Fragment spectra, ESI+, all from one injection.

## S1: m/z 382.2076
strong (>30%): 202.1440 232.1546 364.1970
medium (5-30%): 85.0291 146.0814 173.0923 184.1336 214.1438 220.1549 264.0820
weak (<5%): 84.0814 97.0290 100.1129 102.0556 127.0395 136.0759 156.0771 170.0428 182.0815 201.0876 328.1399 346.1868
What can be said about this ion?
Ion C16H32NO9+, likely [M+H]+ of C16H31NO9; structure open. Retention 1.2 min.
Peaks: 364.1970: C16H30NO8+ | 346.1868: C16H28NO7+ | 232.1546: C11H22NO4+ | 220.1549: C10H22NO4+ | 214.1438: C11H20NO3+ | 202.1440: C10H20NO3+ | 184.1336: C10H18NO2+ | 146.0814: C6H12NO3+ | 136.0759: C8H10NO+ | 127.0395: C6H7O3+ | 85.0291: C4H5O2+

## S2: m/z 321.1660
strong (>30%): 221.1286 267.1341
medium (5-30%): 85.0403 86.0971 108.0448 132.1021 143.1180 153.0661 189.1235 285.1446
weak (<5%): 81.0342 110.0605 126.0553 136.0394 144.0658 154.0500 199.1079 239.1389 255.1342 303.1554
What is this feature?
Ion C13H25N2O7+, likely [M+H]+ of C13H24N2O7; structure open. Retention 1.3 min.
Peaks: 285.1446: C13H21N2O5+ | 267.1341: C13H19N2O4+ | 221.1286: C12H17N2O2+ | 189.1235: C8H17N2O3+ | 153.0661: C7H9N2O2+ | 144.0658: C6H10NO3+ | 143.1180: C7H15N2O+ | 132.1021: C6H14NO2+ | 108.0448: C6H6NO+ | 86.0971: C5H12N+ | 85.0403: C3H5N2O+

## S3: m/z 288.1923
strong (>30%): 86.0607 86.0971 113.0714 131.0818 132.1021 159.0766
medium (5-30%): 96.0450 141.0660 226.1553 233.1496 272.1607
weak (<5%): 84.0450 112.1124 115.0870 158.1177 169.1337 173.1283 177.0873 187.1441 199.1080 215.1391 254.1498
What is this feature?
Ion C13H26N3O4+, likely [M+H]+ of C13H25N3O4; structure open. Retention 1.3 min.
Peaks: 272.1607: C12H22N3O4+ | 233.1496: C10H21N2O4+ | 226.1553: C11H20N3O2+ | 159.0766: C6H11N2O3+ | 158.1177: C8H16NO2+ | 141.0660: C6H9N2O2+ | 132.1021: C6H14NO2+ | 131.0818: C5H11N2O2+ | 113.0714: C5H9N2O+ | 96.0450: C5H6NO+ | 86.0971: C5H12N+ | 86.0607: C4H8NO+

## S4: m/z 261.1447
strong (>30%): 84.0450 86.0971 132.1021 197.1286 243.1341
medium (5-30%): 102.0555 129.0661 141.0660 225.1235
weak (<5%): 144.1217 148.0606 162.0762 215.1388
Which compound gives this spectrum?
Ion C11H21N2O5+, likely [M+H]+ of C11H20N2O5; structure open. Retention 1.1 min.
Peaks: 243.1341: C11H19N2O4+ | 225.1235: C11H17N2O3+ | 197.1286: C10H17N2O2+ | 141.0660: C6H9N2O2+ | 132.1021: C6H14NO2+ | 129.0661: C5H9N2O2+ | 102.0555: C4H8NO2+ | 86.0971: C5H12N+ | 84.0450: C4H6NO+
Candidates for C11H20N2O5 [M+H]+, with the chance of each: Glu-Leu, CC(C)CC(NC(=O)C(N)CCC(=O)O)C(=O)O 0.50 | glutamylisoleucine, CCC(C)C(NC(=O)C(N)CCC(=O)O)C(=O)O 0.04 | not listed 0.46

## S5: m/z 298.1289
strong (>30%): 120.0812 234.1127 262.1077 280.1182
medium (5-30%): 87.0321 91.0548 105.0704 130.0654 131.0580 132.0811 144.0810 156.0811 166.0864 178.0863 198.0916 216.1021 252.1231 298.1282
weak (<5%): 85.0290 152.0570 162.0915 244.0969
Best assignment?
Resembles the [M+H]+ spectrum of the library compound (O=CC(NC(Cc1ccccc1)C(=O)O)C(O)C(O)C(O)CO, m/z 328.1391); the precursor differs by -CH2O. 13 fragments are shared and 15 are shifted. Formula C14H19NO6, [M+H]+. The link is tentative. Retention 1.1 min.
Peaks: 298.1282: C14H20NO6+ (precursor) | 280.1182: C14H18NO5+ | 262.1077: C14H16NO4+ | 252.1231: C13H18NO4+ | 244.0969: C14H14NO3+ | 234.1127: C13H16NO3+ | 216.1021: C13H14NO2+ | 198.0916: C13H12NO+ | 178.0863: C10H12NO2+ | 166.0864: C9H12NO2+ | 162.0915: C10H12NO+ | 156.0811: C11H10N+ | 144.0810: C10H10N+ | 132.0811: C9H10N+ | 130.0654: C9H8N+ | 120.0812: C8H10N+ | 105.0704: C8H9+ | 91.0548: C7H7+ | 85.0290: C4H5O2+

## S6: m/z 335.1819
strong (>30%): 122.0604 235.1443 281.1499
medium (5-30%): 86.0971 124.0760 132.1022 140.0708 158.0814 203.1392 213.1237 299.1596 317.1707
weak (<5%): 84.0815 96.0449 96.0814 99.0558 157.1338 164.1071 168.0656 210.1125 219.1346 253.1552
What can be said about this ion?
Ion C14H27N2O7+, likely [M+H]+ of C14H26N2O7; structure open. Retention 1.2 min.
Peaks: 317.1707: C14H25N2O6+ | 299.1596: C14H23N2O5+ | 281.1499: C14H21N2O4+ | 253.1552: C13H21N2O3+ | 235.1443: C13H19N2O2+ | 213.1237: C10H17N2O3+ | 203.1392: C9H19N2O3+ | 164.1071: C10H14NO+ | 158.0814: C7H12NO3+ | 140.0708: C7H10NO2+ | 132.1022: C6H14NO2+ | 124.0760: C7H10NO+ | 122.0604: C7H8NO+ | 86.0971: C5H12N+

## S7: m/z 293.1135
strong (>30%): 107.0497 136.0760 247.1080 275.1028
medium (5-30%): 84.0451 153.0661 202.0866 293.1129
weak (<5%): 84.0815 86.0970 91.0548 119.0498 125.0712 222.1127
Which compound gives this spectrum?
Ion C14H17N2O5+, likely [M+H]+ of C14H16N2O5; structure open. Likely class: Carboxylic acids and derivatives. Retention 1.2 min.
Peaks: 293.1129: C14H17N2O5+ (precursor) | 275.1028: C14H15N2O4+ | 247.1080: C13H15N2O3+ | 202.0866: C12H12NO2+ | 153.0661: C7H9N2O2+ | 136.0760: C8H10NO+ | 107.0497: C7H7O+ | 84.0451: C4H6NO+
Candidates, with the chance of each: O=C(O)CCC1NC(=O)C(Cc2ccc(O)cc2)NC1=O as [M+H]+ (in silico) 0.16 | alpha-Glutamyl-Tyrosine, NC(CCC(=O)O)C(=O)NC(Cc1ccc(O)cc1)C(=O)O as [M+H-H2O]+ 0.05 | not listed 0.79

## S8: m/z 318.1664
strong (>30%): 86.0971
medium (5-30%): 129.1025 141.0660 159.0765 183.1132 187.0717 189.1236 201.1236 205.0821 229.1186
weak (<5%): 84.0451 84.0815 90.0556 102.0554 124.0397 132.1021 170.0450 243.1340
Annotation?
Ion C13H24N3O6+, likely [M+H]+ of C13H23N3O6; structure open. Retention 1.2 min.
Peaks: 243.1340: C11H19N2O4+ | 229.1186: C10H17N2O4+ | 205.0821: C7H13N2O5+ | 201.1236: C9H17N2O3+ | 189.1236: C8H17N2O3+ | 187.0717: C7H11N2O4+ | 183.1132: C9H15N2O2+ | 159.0765: C6H11N2O3+ | 141.0660: C6H9N2O2+ | 129.1025: C6H13N2O+ | 86.0971: C5H12N+
Candidates for C13H23N3O6 [M+H]+, with the chance of each: Glu-Gly-Ile, CCC(C)C(NC(=O)CNC(=O)C(N)CCC(=O)O)C(=O)O 0.09 | Glu-Gly-Leu, CC(C)CC(NC(=O)CNC(=O)C(N)CCC(=O)O)C(=O)O 0.04 | Gly-Glu-Ile, CCC(C)C(NC(=O)C(CCC(=O)O)NC(=O)CN)C(=O)O 0.04 | Gly-Glu-Leu, CC(C)CC(NC(=O)C(CCC(=O)O)NC(=O)CN)C(=O)O 0.03 | not listed 0.80

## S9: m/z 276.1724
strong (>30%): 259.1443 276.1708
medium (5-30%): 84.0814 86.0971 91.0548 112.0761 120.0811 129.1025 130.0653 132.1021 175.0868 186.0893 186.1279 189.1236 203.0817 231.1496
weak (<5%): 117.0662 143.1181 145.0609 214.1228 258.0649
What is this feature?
The ion is C15H22N3O2+. Retention 1.2 min.
Peaks: 276.1708: C15H22N3O2+ (precursor) | 259.1443: C15H19N2O2+ | 231.1496: C14H19N2O+ | 203.0817: C11H11N2O2+ | 186.1279: C13H16N+ | 175.0868: C10H11N2O+ | 132.1021: C6H14NO2+ | 130.0653: C9H8N+ | 129.1025: C6H13N2O+ | 120.0811: C8H10N+ | 112.0761: C6H10NO+ | 91.0548: C7H7+ | 86.0971: C5H12N+ | 84.0814: C5H10N+
Candidates for C15H21N3O2 [M+H]+, with the chance of each: 3-(4-aminobutyl)-6-benzylpiperazine-2,5-dione, NCCCCC1NC(=O)C(Cc2ccccc2)NC1=O 0.41 | not listed 0.59

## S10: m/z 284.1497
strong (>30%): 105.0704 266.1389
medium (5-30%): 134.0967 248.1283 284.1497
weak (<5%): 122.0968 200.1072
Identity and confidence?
Ion C14H22NO5+, likely [M+H]+ of C14H21NO5; structure open. Retention 1.2 min.
Peaks: 284.1497: C14H22NO5+ (precursor) | 266.1389: C14H20NO4+ | 248.1283: C14H18NO3+ | 134.0967: C9H12N+ | 105.0704: C8H9+
Candidates for C14H21NO5 [M+H]+, with the chance of each: 3,4,5,6-tetrahydroxy-2-(2-phenylethylamino)hexanal, O=CC(NCCc1ccccc1)C(O)C(O)C(O)CO 0.14 | OCC1OC(O)(CNCCc2ccccc2)C(O)C1O (in silico) 0.05 | OC1COC(O)(CNCCc2ccccc2)C(O)C1O (in silico) 0.05 | OCC1(O)OC(CNCCc2ccccc2)C(O)C1O 0.03 | not listed 0.73

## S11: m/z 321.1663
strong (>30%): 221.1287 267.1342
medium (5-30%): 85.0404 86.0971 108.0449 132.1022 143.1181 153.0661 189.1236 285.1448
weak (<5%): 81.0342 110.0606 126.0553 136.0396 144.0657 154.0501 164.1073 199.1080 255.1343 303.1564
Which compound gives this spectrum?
Ion C13H25N2O7+, likely [M+H]+ of C13H24N2O7; structure open. Retention 1.2 min.
Peaks: 285.1448: C13H21N2O5+ | 267.1342: C13H19N2O4+ | 221.1287: C12H17N2O2+ | 189.1236: C8H17N2O3+ | 153.0661: C7H9N2O2+ | 144.0657: C6H10NO3+ | 143.1181: C7H15N2O+ | 132.1022: C6H14NO2+ | 110.0606: C6H8NO+ | 108.0449: C6H6NO+ | 86.0971: C5H12N+ | 85.0404: C3H5N2O+

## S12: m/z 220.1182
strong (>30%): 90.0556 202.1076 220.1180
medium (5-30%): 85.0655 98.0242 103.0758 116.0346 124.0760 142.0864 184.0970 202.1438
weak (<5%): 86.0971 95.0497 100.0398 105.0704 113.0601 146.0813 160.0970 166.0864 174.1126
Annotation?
pantothenic acid, C9H17NO5, [M+H]+, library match (level 2). SMILES C(O)C(C)(C)C(O)C(=O)NCCC(=O)O. Retention 1.2 min.
Peaks: 220.1180: C9H18NO5+ (precursor) | 202.1076: C9H16NO4+ | 184.0970: C9H14NO3+ | 174.1126: C8H16NO3+ | 166.0864: C9H12NO2+ | 160.0970: C7H14NO3+ from *CNC(=O)C(O)C(C)(C)CO | 142.0864: C7H12NO2+ | 124.0760: C7H10NO+ | 116.0346: C4H6NO3+ from *C(=O)NCCC(=O)O | 113.0601: C6H9O2+ | 103.0758: C5H11O2+ from *C(O)C(C)(C)CO | 100.0398: C4H6NO2+ | 98.0242: C4H4NO2+ | 95.0497: C6H7O+ | 90.0556: C3H8NO2+ | 86.0971: C5H12N+ | 85.0655: C5H9O+

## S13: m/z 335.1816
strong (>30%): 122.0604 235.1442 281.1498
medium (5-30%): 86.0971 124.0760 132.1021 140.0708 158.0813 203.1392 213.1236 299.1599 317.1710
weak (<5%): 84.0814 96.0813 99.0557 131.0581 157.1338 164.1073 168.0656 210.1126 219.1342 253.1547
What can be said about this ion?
Ion C14H27N2O7+, likely [M+H]+ of C14H26N2O7; structure open. Retention 1.3 min.
Peaks: 317.1710: C14H25N2O6+ | 299.1599: C14H23N2O5+ | 281.1498: C14H21N2O4+ | 253.1547: C13H21N2O3+ | 235.1442: C13H19N2O2+ | 213.1236: C10H17N2O3+ | 203.1392: C9H19N2O3+ | 164.1073: C10H14NO+ | 158.0813: C7H12NO3+ | 140.0708: C7H10NO2+ | 132.1021: C6H14NO2+ | 124.0760: C7H10NO+ | 122.0604: C7H8NO+ | 86.0971: C5H12N+

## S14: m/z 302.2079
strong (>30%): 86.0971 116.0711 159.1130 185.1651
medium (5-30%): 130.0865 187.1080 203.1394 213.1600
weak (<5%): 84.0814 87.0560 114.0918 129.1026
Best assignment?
Ion C14H28N3O4+, likely [M+H]+ of C14H27N3O4; structure open. Retention 1.2 min.
Peaks: 213.1600: C11H21N2O2+ | 203.1394: C9H19N2O3+ | 187.1080: C8H15N2O3+ | 185.1651: C10H21N2O+ | 159.1130: C7H15N2O2+ | 130.0865: C6H12NO2+ | 116.0711: C5H10NO2+ | 114.0918: C6H12NO+ | 86.0971: C5H12N+
Candidates for C14H27N3O4 [M+H]+, with the chance of each: Ile-Val-Ala, CCC(C)C(N)C(=O)NC(C(=O)NC(C)C(=O)O)C(C)C 0.06 | Leu-Val-Ala, CC(C)CC(N)C(=O)NC(C(=O)NC(C)C(=O)O)C(C)C 0.04 | not listed 0.90

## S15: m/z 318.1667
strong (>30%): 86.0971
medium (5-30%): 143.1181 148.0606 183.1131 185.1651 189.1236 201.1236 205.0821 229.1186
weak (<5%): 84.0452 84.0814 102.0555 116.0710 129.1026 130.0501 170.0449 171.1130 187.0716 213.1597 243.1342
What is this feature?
Ion C13H24N3O6+, likely [M+H]+ of C13H23N3O6; structure open. Likely class: Polypeptides. Retention 1.1 min.
Peaks: 229.1186: C10H17N2O4+ | 205.0821: C7H13N2O5+ | 201.1236: C9H17N2O3+ | 189.1236: C8H17N2O3+ | 185.1651: C10H21N2O+ | 183.1131: C9H15N2O2+ | 171.1130: C8H15N2O2+ | 148.0606: C5H10NO4+ | 143.1181: C7H15N2O+ | 130.0501: C5H8NO3+ | 129.1026: C6H13N2O+ | 86.0971: C5H12N+
Candidates for C13H23N3O6 [M+H]+, with the chance of each: Leu-Gly-Glu, CC(C)CC(N)C(=O)NCC(=O)NC(CCC(=O)O)C(=O)O 0.10 | Ile-Gly-Glu, CCC(C)C(N)C(=O)NCC(=O)NC(CCC(=O)O)C(=O)O 0.04 | not listed 0.86

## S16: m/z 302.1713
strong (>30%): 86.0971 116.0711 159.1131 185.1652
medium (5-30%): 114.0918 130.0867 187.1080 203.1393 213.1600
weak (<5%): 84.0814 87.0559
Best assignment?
Ion C13H24N3O5+, likely [M+H]+ of C13H23N3O5; structure open. Retention 1.2 min.
Peaks: 213.1600: C11H21N2O2+ | 203.1393: C9H19N2O3+ | 187.1080: C8H15N2O3+ | 185.1652: C10H21N2O+ | 159.1131: C7H15N2O2+ | 130.0867: C6H12NO2+ | 116.0711: C5H10NO2+ | 114.0918: C6H12NO+ | 87.0559: C3H7N2O+ | 86.0971: C5H12N+
Candidates for C13H23N3O5 [M+H]+, with the chance of each: Ser-Val-Pro, CC(C)C(NC(=O)C(N)CO)C(=O)N1CCCC1C(=O)O 0.30 | Val-Ser-Pro, CC(C)C(N)C(=O)NC(CO)C(=O)N1CCCC1C(=O)O 0.06 | not listed 0.64

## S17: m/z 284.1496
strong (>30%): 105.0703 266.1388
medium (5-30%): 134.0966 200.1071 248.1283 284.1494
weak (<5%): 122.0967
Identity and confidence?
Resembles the [M+H]+ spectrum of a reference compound (OCC(O)C(O)C(O)C(CO)NCCc1ccccc1, m/z 286.1649); the precursor differs by -H2. (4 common, 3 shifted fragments) That gives C14H21NO5 ([M+H]+). Most simply two fewer hydrogens (one more ring or double bond), position undetermined. Retention 1.3 min.
Peaks: 284.1494: C14H22NO5+ (precursor) | 266.1388: C14H20NO4+ | 248.1283: C14H18NO3+ | 134.0966: C9H12N+ | 122.0967: C8H12N+ | 105.0703: C8H9+

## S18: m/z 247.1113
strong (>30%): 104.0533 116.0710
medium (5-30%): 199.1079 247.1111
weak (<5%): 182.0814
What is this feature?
The ion is C10H19N2O3S+. Retention 1.2 min.
Peaks: 247.1111: C10H19N2O3S+ (precursor) | 199.1079: C9H15N2O3+ | 116.0710: C5H10NO2+ | 104.0533: C4H10NS+

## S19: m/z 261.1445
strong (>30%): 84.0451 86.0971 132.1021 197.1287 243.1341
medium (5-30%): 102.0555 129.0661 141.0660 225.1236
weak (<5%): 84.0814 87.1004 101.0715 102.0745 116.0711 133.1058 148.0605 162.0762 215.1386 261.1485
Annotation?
Ion C11H21N2O5+, likely [M+H]+ of C11H20N2O5; structure open. Likely class: Carboxylic acids and derivatives. Retention 1.2 min.
Peaks: 243.1341: C11H19N2O4+ | 225.1236: C11H17N2O3+ | 197.1287: C10H17N2O2+ | 141.0660: C6H9N2O2+ | 132.1021: C6H14NO2+ | 129.0661: C5H9N2O2+ | 102.0555: C4H8NO2+ | 86.0971: C5H12N+ | 84.0451: C4H6NO+
Candidates for C11H20N2O5 [M+H]+, with the chance of each: Glu-Leu, CC(C)CC(NC(=O)C(N)CCC(=O)O)C(=O)O 0.50 | glutamylisoleucine, CCC(C)C(NC(=O)C(N)CCC(=O)O)C(=O)O 0.04 | not listed 0.46

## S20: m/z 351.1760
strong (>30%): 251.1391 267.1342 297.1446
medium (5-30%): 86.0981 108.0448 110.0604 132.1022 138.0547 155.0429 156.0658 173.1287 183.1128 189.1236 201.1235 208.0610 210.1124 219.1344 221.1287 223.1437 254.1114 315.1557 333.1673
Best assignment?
Ion C14H27N2O8+, likely [M+H]+ of C14H26N2O8; structure open. Retention 1.2 min.
Peaks: 333.1673: C14H25N2O7+ | 315.1557: C14H23N2O6+ | 297.1446: C14H21N2O5+ | 267.1342: C13H19N2O4+ | 251.1391: C13H19N2O3+ | 223.1437: C12H19N2O2+ | 221.1287: C12H17N2O2+ | 219.1344: C9H19N2O4+ | 210.1124: C11H16NO3+ | 201.1235: C9H17N2O3+ | 189.1236: C8H17N2O3+ | 183.1128: C9H15N2O2+ | 173.1287: C8H17N2O2+ | 156.0658: C7H10NO3+ | 138.0547: C7H8NO2+ | 132.1022: C6H14NO2+ | 110.0604: C6H8NO+ | 108.0448: C6H6NO+

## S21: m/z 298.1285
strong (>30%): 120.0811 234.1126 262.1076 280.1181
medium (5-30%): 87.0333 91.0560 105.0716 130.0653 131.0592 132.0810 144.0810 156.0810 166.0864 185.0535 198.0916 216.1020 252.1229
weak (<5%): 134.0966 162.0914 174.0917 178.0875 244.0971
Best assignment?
Level 3: related to the [M+H]+ ion of a known compound, O=CC(NC(Cc1ccccc1)C(=O)O)C(O)C(O)C(O)CO, with -CH2O (-30.0106 Da). (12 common, 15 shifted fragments) Ion C14H20NO6+, neutral C14H19NO6. Treat the relationship as a lead only. Retention 1.2 min.
Peaks: 280.1181: C14H18NO5+ | 262.1076: C14H16NO4+ | 252.1229: C13H18NO4+ | 244.0971: C14H14NO3+ | 234.1126: C13H16NO3+ | 216.1020: C13H14NO2+ | 198.0916: C13H12NO+ | 178.0875: C10H12NO2+ | 174.0917: C11H12NO+ | 166.0864: C9H12NO2+ | 162.0914: C10H12NO+ | 156.0810: C11H10N+ | 144.0810: C10H10N+ | 132.0810: C9H10N+ | 130.0653: C9H8N+ | 120.0811: C8H10N+

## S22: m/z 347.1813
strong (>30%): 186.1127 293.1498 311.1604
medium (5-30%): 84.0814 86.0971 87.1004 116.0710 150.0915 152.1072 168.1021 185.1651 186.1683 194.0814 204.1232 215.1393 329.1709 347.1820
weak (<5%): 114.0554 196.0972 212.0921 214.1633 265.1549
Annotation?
Ion C15H27N2O7+, likely [M+H]+ of C15H26N2O7; structure open. Retention 1.2 min.
Peaks: 347.1820: C15H27N2O7+ (precursor) | 329.1709: C15H25N2O6+ | 311.1604: C15H23N2O5+ | 293.1498: C15H21N2O4+ | 215.1393: C10H19N2O3+ | 204.1232: C9H18NO4+ | 186.1127: C9H16NO3+ | 185.1651: C10H21N2O+ | 168.1021: C9H14NO2+ | 152.1072: C9H14NO+ | 150.0915: C9H12NO+ | 116.0710: C5H10NO2+ | 86.0971: C5H12N+ | 84.0814: C5H10N+

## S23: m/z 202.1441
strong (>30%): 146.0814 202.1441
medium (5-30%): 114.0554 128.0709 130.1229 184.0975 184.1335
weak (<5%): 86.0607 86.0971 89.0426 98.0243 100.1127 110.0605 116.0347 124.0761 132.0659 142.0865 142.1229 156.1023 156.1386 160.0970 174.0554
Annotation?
The ion is C10H20NO3+. Retention 1.2 min.
Peaks: 202.1441: C10H20NO3+ (precursor) | 184.1335: C10H18NO2+ | 160.0970: C7H14NO3+ | 156.1386: C9H18NO+ | 156.1023: C8H14NO2+ | 146.0814: C6H12NO3+ | 142.1229: C8H16NO+ | 142.0865: C7H12NO2+ | 132.0659: C5H10NO3+ | 130.1229: C7H16NO+ | 128.0709: C6H10NO2+ | 124.0761: C7H10NO+ | 116.0347: C4H6NO3+ | 114.0554: C5H8NO2+ | 110.0605: C6H8NO+ | 100.1127: C6H14N+ | 98.0243: C4H4NO2+ | 86.0971: C5H12N+ | 86.0607: C4H8NO+

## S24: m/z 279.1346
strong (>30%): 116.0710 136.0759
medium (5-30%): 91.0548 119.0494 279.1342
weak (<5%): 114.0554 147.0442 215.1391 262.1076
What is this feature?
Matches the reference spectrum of tyrosyl-proline. Formula C14H18N2O4, ion [M+H]+, structure NC(Cc1ccc(O)cc1)C(=O)N1CCCC1C(=O)O. Retention 1.2 min.
Peaks: 279.1342: C14H19N2O4+ (precursor) | 262.1076: C14H16NO4+ | 147.0442: C9H7O2+ | 136.0759: C8H10NO+ tyrosine immonium | 119.0494: C8H7O+ | 116.0710: C5H10NO2+ from *N1CCCC1C(=O)O | 114.0554: C5H8NO2+ from *N1CCCC1C(=O)O | 91.0548: C7H7+ benzyl/tropylium

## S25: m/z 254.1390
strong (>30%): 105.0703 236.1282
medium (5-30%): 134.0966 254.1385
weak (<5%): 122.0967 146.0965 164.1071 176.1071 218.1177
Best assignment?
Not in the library, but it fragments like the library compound (OCC(O)C(O)C(O)CNCCc1ccccc1) offset by -2.0157 = -H2. (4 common, 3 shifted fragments) So [M+H]+ of C13H19NO4. Probably two fewer hydrogens (one more ring or double bond); the site is not known. Retention 1.2 min.
Peaks: 254.1385: C13H20NO4+ (precursor) | 236.1282: C13H18NO3+ | 218.1177: C13H16NO2+ | 164.1071: C10H14NO+ | 146.0965: C10H12N+ | 134.0966: C9H12N+ | 122.0967: C8H12N+ | 105.0703: C8H9+

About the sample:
Species: Mus musculus
Acquired on: Q Exactive
Study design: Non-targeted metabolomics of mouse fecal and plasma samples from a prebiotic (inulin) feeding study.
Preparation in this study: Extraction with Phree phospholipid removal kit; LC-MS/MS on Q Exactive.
Material: feces
Treatment: inulin prebiotic
Extract: Phree phospholipid removal kit
Title: Plasma and Fecal Samples
MassIVE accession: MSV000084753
